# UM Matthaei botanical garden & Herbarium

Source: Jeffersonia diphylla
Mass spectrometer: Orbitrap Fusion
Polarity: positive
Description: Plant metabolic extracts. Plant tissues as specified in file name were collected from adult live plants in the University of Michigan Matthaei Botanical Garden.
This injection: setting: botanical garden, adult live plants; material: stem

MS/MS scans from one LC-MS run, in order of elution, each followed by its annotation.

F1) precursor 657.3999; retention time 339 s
strong (>30%): 147.1171 [C11H15+] 149.1326 159.1168 161.1324 [C12H17+] 187.1485 [C14H19+] 189.1637 205.1589 [C14H21O+] 337.1807 [C22H25O3+] 437.3049 [C29H41O3+] 543.3481 [C36H47O4+] 549.3580 [C35H49O5+] 561.3583 [C36H49O5+ loss of C2H8O4] 579.3679 [C36H51O6+ loss of C2H6O3] 657.4018 [C38H57O9+ (precursor)]
Ion formula C38H57O9+; adduct and structure open. Confidence 0.98.

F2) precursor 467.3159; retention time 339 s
strong (>30%): 449.3053 [C30H41O3+ loss of H2O] 467.3158 [C30H43O4+ (precursor)]
medium (5-30%): 95.0861 [C7H11+] 109.1015 [C8H13+] 147.1169 [C11H15+] 149.1325 159.1170 161.1327 [C12H17+] 173.1327 189.1638 201.1640 [C15H21+] 205.1588 [C14H21O+] 431.2949 [C30H39O2+ loss of 2 H2O] 437.3050 [C29H41O3+ loss of CH2O]
Ion formula C30H43O4+; adduct and structure open. Confidence 1.00.

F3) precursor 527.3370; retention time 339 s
strong (>30%): 95.0861 [C7H11+] 111.0808 [C7H11O+] 189.1639 243.1384 [C16H19O2+] 431.2949 [C30H39O2+ loss of C2H8O4] 449.3054 [C30H41O3+ loss of C2H6O3] 467.3157 [C30H43O4+ loss of C2H4O2] 527.3369 [C32H47O6+ (precursor)]
medium (5-30%): 145.1014 [C11H13+] 147.1169 [C11H15+] 149.1327 159.1170 177.1638 [C13H21+] 205.1588 [C14H21O+]
Ion formula C32H47O6+; adduct and structure open. Confidence 0.99.

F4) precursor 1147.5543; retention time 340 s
strong (>30%): 419.2945 [C29H39O2+] 431.2950 [C30H39O2+] 437.3049 [C29H41O3+] 449.3057 [C30H41O3+] 455.3163 [C29H43O4+] 467.3158 [C30H43O4+] 527.3363
medium (5-30%): 145.0494 [C6H9O4+] 163.0601 [C6H11O5+] 189.1637 207.1744 [C14H23O+] 401.2843 [C29H37O+] 485.3264 [C30H45O5+] 509.3269 [C32H45O5+]
Ion formula C55H87O25+; adduct and structure open. Confidence 0.99.

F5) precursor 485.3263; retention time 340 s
strong (>30%): 95.0860 [C7H11+] 111.0809 [C7H11O+] 149.1326 159.1170 161.1327 [C12H17+] 449.3055 [C30H41O3+ loss of 2 H2O] 467.3159 [C30H43O4+ loss of H2O] 485.3263 [C30H45O5+ (precursor)]
medium (5-30%): 147.1169 [C11H15+] 173.1325 187.1482 [C14H19+] 189.1639 201.1640 [C15H21+] 261.1482 [C16H21O3+]
Ion formula C30H45O5+; adduct and structure open. Possibly formed in the source. Confidence 0.99.

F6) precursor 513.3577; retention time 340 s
strong (>30%): 215.1432 [C15H19O+] 435.3260 [C30H43O2+ loss of C2H6O3] 453.3365 [C30H45O3+ loss of C2H4O2] 495.3470 [C32H47O4+ loss of H2O]
medium (5-30%): 107.0860 [C8H11+] 149.1326 173.1327 189.1638 207.1745 [C14H23O+] 213.1278 [C15H17O+] 229.1588 [C16H21O+] 405.3153 [C29H41O+] 417.3154 [C30H41O+ loss of C2H8O4] 513.3583 [C32H49O5+ (precursor)]
Ion formula C32H49O5+; adduct and structure open. Possibly formed in the source. Confidence 1.00.

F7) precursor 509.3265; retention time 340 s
strong (>30%): 109.1016 [C8H13+] 189.1639 201.1640 [C15H21+] 215.1795 [C16H23+] 431.2945 [C30H39O2+ loss of C2H6O3] 449.3052 [C30H41O3+ loss of C2H4O2] 509.3262 [C32H45O5+ (precursor)]
medium (5-30%): 95.0860 [C7H11+] 107.0859 [C8H11+] 145.1012 [C11H13+] 147.1168 [C11H15+] 159.1169 173.1327 187.1487 [C14H19+]
Tentative composition C32H45O5+. Confidence 0.82.

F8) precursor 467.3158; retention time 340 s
strong (>30%): 449.3057 [C30H41O3+ loss of H2O] 467.3156 [C30H43O4+ (precursor)]
medium (5-30%): 95.0860 [C7H11+] 109.1017 [C8H13+] 145.1017 [C11H13+] 147.1168 [C11H15+] 149.1329 159.1173 161.1328 [C12H17+] 173.1325 189.1635 201.1640 [C15H21+] 431.2946 [C30H39O2+ loss of 2 H2O] 437.3044 [C29H41O3+ loss of CH2O]
Ion formula C30H43O4+; adduct and structure open. Confidence 1.00.

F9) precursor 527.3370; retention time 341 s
strong (>30%): 111.0808 [C7H11O+] 149.1328 189.1640 197.1329 [C15H17+] 207.1744 [C14H23O+] 431.2950 [C30H39O2+ loss of C2H8O4] 449.3052 [C30H41O3+ loss of C2H6O3] 467.3163 [C30H43O4+ loss of C2H4O2] 509.3280 [C32H45O5+ loss of H2O] 527.3367 [C32H47O6+ (precursor)]
medium (5-30%): 95.0861 [C7H11+] 147.1171 [C11H15+] 177.1635 [C13H21+] 243.1384 [C16H19O2+]
Ion formula C32H47O6+; adduct and structure open. Confidence 0.99.

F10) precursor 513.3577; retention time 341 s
strong (>30%): 215.1432 [C15H19O+] 435.3263 [C30H43O2+ loss of C2H6O3] 453.3366 [C30H45O3+ loss of C2H4O2] 495.3474 [C32H47O4+ loss of H2O]
medium (5-30%): 95.0861 [C7H11+] 107.0861 [C8H11+] 149.1327 189.1638 199.1486 [C15H19+] 207.1741 [C14H23O+] 213.1282 [C15H17O+] 229.1588 [C16H21O+] 417.3167 [C30H41O+ loss of C2H8O4] 513.3580 [C32H49O5+ (precursor)]
Ion formula C32H49O5+; adduct and structure open. Possibly formed in the source. Confidence 1.00.

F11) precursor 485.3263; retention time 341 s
strong (>30%): 95.0861 [C7H11+] 147.1170 [C11H15+] 159.1163 449.3051 [C30H41O3+ loss of 2 H2O] 467.3153 [C30H43O4+ loss of H2O] 485.3266 [C30H45O5+ (precursor)]
medium (5-30%): 111.0808 [C7H11O+] 121.1015 [C9H13+] 145.1011 [C11H13+] 149.1330 161.1328 [C12H17+] 173.1328 261.1480 [C16H21O3+] 431.2959 [C30H39O2+ loss of 3 H2O]
Ion formula C30H45O5+; adduct and structure open. Possibly formed in the source. Confidence 1.00.

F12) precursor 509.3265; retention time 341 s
strong (>30%): 95.0862 [C7H11+] 109.1016 [C8H13+] 173.1325 187.1483 [C14H19+] 189.1637 201.1642 [C15H21+] 215.1797 [C16H23+] 431.2950 [C30H39O2+ loss of C2H6O3] 449.3059 [C30H41O3+ loss of C2H4O2] 509.3259 [C32H45O5+ (precursor)]
medium (5-30%): 145.1013 [C11H13+] 159.1168 161.1323 [C12H17+] 171.1170 [C13H15+]
Tentative composition C32H45O5+. Confidence 0.82.

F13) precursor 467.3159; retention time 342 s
strong (>30%): 449.3055 [C30H41O3+ loss of H2O] 467.3162 [C30H43O4+ (precursor)]
medium (5-30%): 95.0860 [C7H11+] 109.1017 [C8H13+] 111.0807 [C7H11O+] 145.1014 [C11H13+] 147.1169 [C11H15+] 149.1323 159.1169 161.1328 [C12H17+] 187.1484 [C14H19+] 201.1640 [C15H21+] 431.2947 [C30H39O2+ loss of 2 H2O] 437.3045 [C29H41O3+ loss of CH2O]
Ion formula C30H43O4+; adduct and structure open. Confidence 1.00.

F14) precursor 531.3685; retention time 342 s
strong (>30%): 149.1327 207.1745 [C14H23O+] 215.1433 [C15H19O+] 435.3259 [C30H43O2+ loss of C2H8O4] 453.3365 [C30H45O3+ loss of C2H6O3]
medium (5-30%): 173.1330 177.1638 [C13H21+] 189.1640 215.1761 229.1586 [C16H21O+] 405.3150 [C29H41O+] 417.3160 [C30H41O+] 423.3264 [C29H43O2+] 513.3586 [C32H49O5+ loss of H2O]
Ion formula C32H51O6+; adduct and structure open. Confidence 1.00.

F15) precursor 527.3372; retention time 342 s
strong (>30%): 111.0807 [C7H11O+] 149.1331 159.1170 177.1635 [C13H21+] 189.1637 207.1748 [C14H23O+] 431.2945 [C30H39O2+ loss of C2H8O4] 449.3055 [C30H41O3+ loss of C2H6O3] 467.3160 [C30H43O4+ loss of C2H4O2] 509.3252 [C32H45O5+ loss of H2O] 527.3384 [C32H47O6+ (precursor)]
medium (5-30%): 95.0860 [C7H11+] 121.1012 [C9H13+] 147.1170 [C11H15+]
Ion formula C32H47O6+; adduct and structure open. Confidence 0.99.

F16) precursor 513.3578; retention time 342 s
strong (>30%): 215.1432 [C15H19O+] 423.3259 [C29H43O2+ loss of C3H6O3] 435.3258 [C30H43O2+ loss of C2H6O3] 453.3360 [C30H45O3+ loss of C2H4O2] 495.3483 [C32H47O4+ loss of H2O] 513.3581 [C32H49O5+ (precursor)]
medium (5-30%): 107.0857 [C8H11+] 149.1327 189.1641 207.1742 [C14H23O+] 213.1276 [C15H17O+] 229.1591 [C16H21O+] 393.3155 [C28H41O+] 417.3146 [C30H41O+ loss of C2H8O4]
Ion formula C32H49O5+; adduct and structure open. Possibly formed in the source. Confidence 1.00.

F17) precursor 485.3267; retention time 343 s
strong (>30%): 95.0863 [C7H11+] 159.1170 449.3053 [C30H41O3+ loss of 2 H2O] 467.3154 [C30H43O4+ loss of H2O] 485.3271 [C30H45O5+ (precursor)]
medium (5-30%): 145.1013 [C11H13+] 147.1170 [C11H15+] 149.1325 161.1324 [C12H17+] 171.1171 [C13H15+] 187.1482 [C14H19+] 201.1636 [C15H21+] 261.1477 [C16H21O3+] 431.2938 [C30H39O2+ loss of 3 H2O]
Ion formula C30H45O5+; adduct and structure open. Confidence 1.00.

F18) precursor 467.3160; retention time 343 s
strong (>30%): 449.3059 [C30H41O3+ loss of H2O] 467.3158 [C30H43O4+ (precursor)]
medium (5-30%): 95.0861 [C7H11+] 107.0860 [C8H11+] 109.1015 [C8H13+] 121.1016 [C9H13+] 145.1011 [C11H13+] 147.1169 [C11H15+] 149.1325 159.1167 161.1328 [C12H17+] 201.1640 [C15H21+] 431.2941 [C30H39O2+ loss of 2 H2O] 437.3072 [C29H41O3+ loss of CH2O]
Ion formula C30H43O4+; adduct and structure open. Confidence 1.00.

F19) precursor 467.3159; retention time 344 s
strong (>30%): 449.3052 [C30H41O3+ loss of H2O] 467.3160 [C30H43O4+ (precursor)]
medium (5-30%): 95.0860 [C7H11+] 109.1017 [C8H13+] 121.1016 [C9H13+] 147.1170 [C11H15+] 149.1328 159.1167 173.1324 187.1483 [C14H19+] 201.1641 [C15H21+] 205.1590 [C14H21O+] 431.2963 [C30H39O2+ loss of 2 H2O] 437.3055
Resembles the [M+H-H2O]+ spectrum of Asiatic Acid (CC1CCC2(C(=O)O)CCC3(C)C(=CCC4C5(C)CC(O)C(O)C(C)(CO)C5CCC43C)C2C1C, m/z 471.3469); the precursor differs by -H4. That gives C30H43O4+. Treat the relationship as a lead only. Co-elutes with F15, which gives this ion as a fragment: possibly formed in the source.

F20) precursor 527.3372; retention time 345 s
strong (>30%): 95.0861 [C7H11+] 147.1170 [C11H15+] 149.1326 161.1325 [C12H17+] 177.1640 [C13H21+] 187.1484 [C14H19+] 189.1639 205.1588 [C14H21O+] 207.1746 [C14H23O+] 243.1382 [C16H19O2+] 431.2947 [C30H39O2+ loss of C2H8O4] 449.3058 [C30H41O3+ loss of C2H6O3] 467.3159 [C30H43O4+ loss of C2H4O2] 527.3365 [C32H47O6+ (precursor)]
Ion formula C32H47O6+; adduct and structure open. Confidence 0.99.

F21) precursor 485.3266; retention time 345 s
strong (>30%): 449.3049 [C30H41O3+ loss of 2 H2O] 467.3157 [C30H43O4+ loss of H2O] 485.3263 [C30H45O5+ (precursor)]
medium (5-30%): 95.0861 [C7H11+] 147.1171 [C11H15+] 149.1327 159.1167 161.1325 [C12H17+] 187.1484 [C14H19+] 205.1593 [C14H21O+] 243.1381 [C16H19O2+] 261.1480 [C16H21O3+] 283.1700 [C19H23O2+] 431.2954 [C30H39O2+ loss of 3 H2O]
Ion formula C30H45O5+; adduct and structure open. Confidence 1.00.

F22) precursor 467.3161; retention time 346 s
strong (>30%): 449.3054 [C30H41O3+ loss of H2O] 467.3158 [C30H43O4+ (precursor)]
medium (5-30%): 95.0861 [C7H11+] 107.0859 [C8H11+] 109.1015 [C8H13+] 121.1015 [C9H13+] 145.1012 [C11H13+] 147.1168 [C11H15+] 149.1326 157.1013 [C12H13+] 159.1168 161.1326 [C12H17+] 187.1485 [C14H19+] 431.2950 [C30H39O2+ loss of 2 H2O]
Ion formula C30H43O4+; adduct and structure open. Confidence 0.99.

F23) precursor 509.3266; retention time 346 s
strong (>30%): 189.1639 431.2949 [C30H39O2+ loss of C2H6O3] 449.3052 [C30H41O3+ loss of C2H4O2] 509.3264 [C32H45O5+ (precursor)]
medium (5-30%): 95.0860 [C7H11+] 109.1017 [C8H13+] 145.1013 [C11H13+] 147.1169 [C11H15+] 159.1169 161.1326 [C12H17+] 173.1325 187.1481 [C14H19+] 201.1640 [C15H21+] 215.1796 [C16H23+]
Tentative composition C32H45O5+. Confidence 0.82.

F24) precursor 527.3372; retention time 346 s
strong (>30%): 95.0860 [C7H11+] 111.0808 [C7H11O+] 147.1169 [C11H15+] 149.1326 177.1638 [C13H21+] 189.1637 205.1589 [C14H21O+] 229.1223 [C15H17O2+] 243.1381 [C16H19O2+] 431.2944 [C30H39O2+ loss of C2H8O4] 449.3051 [C30H41O3+ loss of C2H6O3] 467.3156 [C30H43O4+ loss of C2H4O2] 527.3372 [C32H47O6+ (precursor)]
medium (5-30%): 161.1326 [C12H17+]
Ion formula C32H47O6+; adduct and structure open. Confidence 0.99.

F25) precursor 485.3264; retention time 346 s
strong (>30%): 431.2955 [C30H39O2+ loss of 3 H2O] 449.3057 [C30H41O3+ loss of 2 H2O] 467.3158 [C30H43O4+ loss of H2O] 485.3261 [C30H45O5+ (precursor)]
medium (5-30%): 95.0861 [C7H11+] 121.1013 [C9H13+] 149.1329 187.1476 [C14H19+] 189.1638 243.1381 [C16H19O2+] 261.1479 [C16H21O3+] 283.1694 [C19H23O2+] 301.1802 [C19H25O3+] 391.2608
Ion formula C30H45O5+; adduct and structure open. Confidence 0.99.

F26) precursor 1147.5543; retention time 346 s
strong (>30%): 149.1323 189.1639 207.1744 [C14H23O+] 431.2950 [C30H39O2+] 437.3078 449.3054 [C30H41O3+] 467.3157 [C30H43O4+] 485.3250 [C30H45O5+] 509.3255 [C32H45O5+] 527.3364
medium (5-30%): 85.0289 [C4H5O2+] 177.1638 [C13H21+] 205.1588 [C14H21O+] 419.2950 [C29H39O2+]
Ion formula C55H87O25+; adduct and structure open. Confidence 0.99.

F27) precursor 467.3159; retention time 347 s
strong (>30%): 449.3051 [C30H41O3+ loss of H2O] 467.3158 [C30H43O4+ (precursor)]
medium (5-30%): 95.0860 [C7H11+] 121.1015 [C9H13+] 145.1013 [C11H13+] 147.1170 [C11H15+] 149.1326 159.1172 161.1326 [C12H17+] 187.1481 [C14H19+] 201.1641 [C15H21+] 205.1586 [C14H21O+] 431.2936 [C30H39O2+ loss of 2 H2O] 437.3050
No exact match. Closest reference: Asiatic Acid, CC1CCC2(C(=O)O)CCC3(C)C(=CCC4C5(C)CC(O)C(O)C(C)(CO)C5CCC43C)C2C1C ([M+H-H2O]+ 471.3469), shifted by -4.0313 (-H4). That gives C30H43O4+. The link is tentative. Possibly an in-source product of F21.

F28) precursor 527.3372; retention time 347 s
strong (>30%): 95.0860 [C7H11+] 109.1017 [C8H13+] 111.0809 [C7H11O+] 145.1009 [C11H13+] 147.1166 [C11H15+] 149.1326 159.1173 183.1171 [C14H15+] 189.1636 243.1384 [C16H19O2+] 431.2959 [C30H39O2+ loss of C2H8O4] 449.3057 [C30H41O3+ loss of C2H6O3] 467.3159 [C30H43O4+ loss of C2H4O2] 527.3381 [C32H47O6+ (precursor)]
Ion formula C32H47O6+; adduct and structure open. Confidence 0.99.

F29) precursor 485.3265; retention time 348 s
strong (>30%): 95.0861 [C7H11+] 261.1478 [C16H21O3+] 431.2957 [C30H39O2+ loss of 3 H2O] 449.3055 [C30H41O3+ loss of 2 H2O] 467.3170 [C30H43O4+ loss of H2O] 485.3270 [C30H45O5+ (precursor)]
medium (5-30%): 147.1167 [C11H15+] 159.1165 161.1330 [C12H17+] 187.1480 [C14H19+] 189.1639 201.1641 [C15H21+] 205.1589 [C14H21O+] 419.2961 [C29H39O2+ loss of CH6O3]
Ion formula C30H45O5+; adduct and structure open. Confidence 1.00.

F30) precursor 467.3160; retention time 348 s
strong (>30%): 449.3055 [C30H41O3+ loss of H2O] 467.3157 [C30H43O4+ (precursor)]
medium (5-30%): 95.0861 [C7H11+] 109.1015 [C8H13+] 145.1015 [C11H13+] 147.1169 [C11H15+] 159.1171 161.1326 [C12H17+] 187.1483 [C14H19+] 189.1637 201.1641 [C15H21+] 205.1586 [C14H21O+] 431.2960 [C30H39O2+ loss of 2 H2O] 437.3073 [C29H41O3+ loss of CH2O]
Ion formula C30H43O4+; adduct and structure open. Confidence 1.00.

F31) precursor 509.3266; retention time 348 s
strong (>30%): 81.0704 [C6H9+] 95.0859 [C7H11+] 109.1016 [C8H13+] 159.1174 173.1328 187.1481 [C14H19+] 189.1637 201.1635 [C15H21+] 215.1796 [C16H23+] 431.2946 [C30H39O2+ loss of C2H6O3] 449.3052 [C30H41O3+ loss of C2H4O2] 509.3253 [C32H45O5+ (precursor)]
medium (5-30%): 133.1014 [C10H13+] 145.1010 [C11H13+]
Tentative composition C32H45O5+. Confidence 0.82.

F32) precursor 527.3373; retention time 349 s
strong (>30%): 95.0862 [C7H11+] 147.1171 [C11H15+] 149.1326 177.1640 [C13H21+] 189.1643 205.1587 [C14H21O+] 243.1382 [C16H19O2+] 431.2950 [C30H39O2+ loss of C2H8O4] 449.3054 [C30H41O3+ loss of C2H6O3] 467.3153 [C30H43O4+ loss of C2H4O2] 527.3378 [C32H47O6+ (precursor)]
medium (5-30%): 107.0860 [C8H11+] 109.1016 [C8H13+] 111.0808 [C7H11O+]
Ion formula C32H47O6+; adduct and structure open. Confidence 0.99.

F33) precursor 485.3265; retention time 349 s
strong (>30%): 149.1330 449.3039 [C30H41O3+ loss of 2 H2O] 467.3159 [C30H43O4+ loss of H2O] 485.3265 [C30H45O5+ (precursor)]
medium (5-30%): 95.0860 [C7H11+] 109.1015 [C8H13+] 145.1017 [C11H13+] 147.1170 [C11H15+] 159.1166 161.1326 [C12H17+] 173.1326 189.1634 201.1637 [C15H21+] 431.2922
Ion formula C30H45O5+; adduct and structure open. Confidence 1.00.
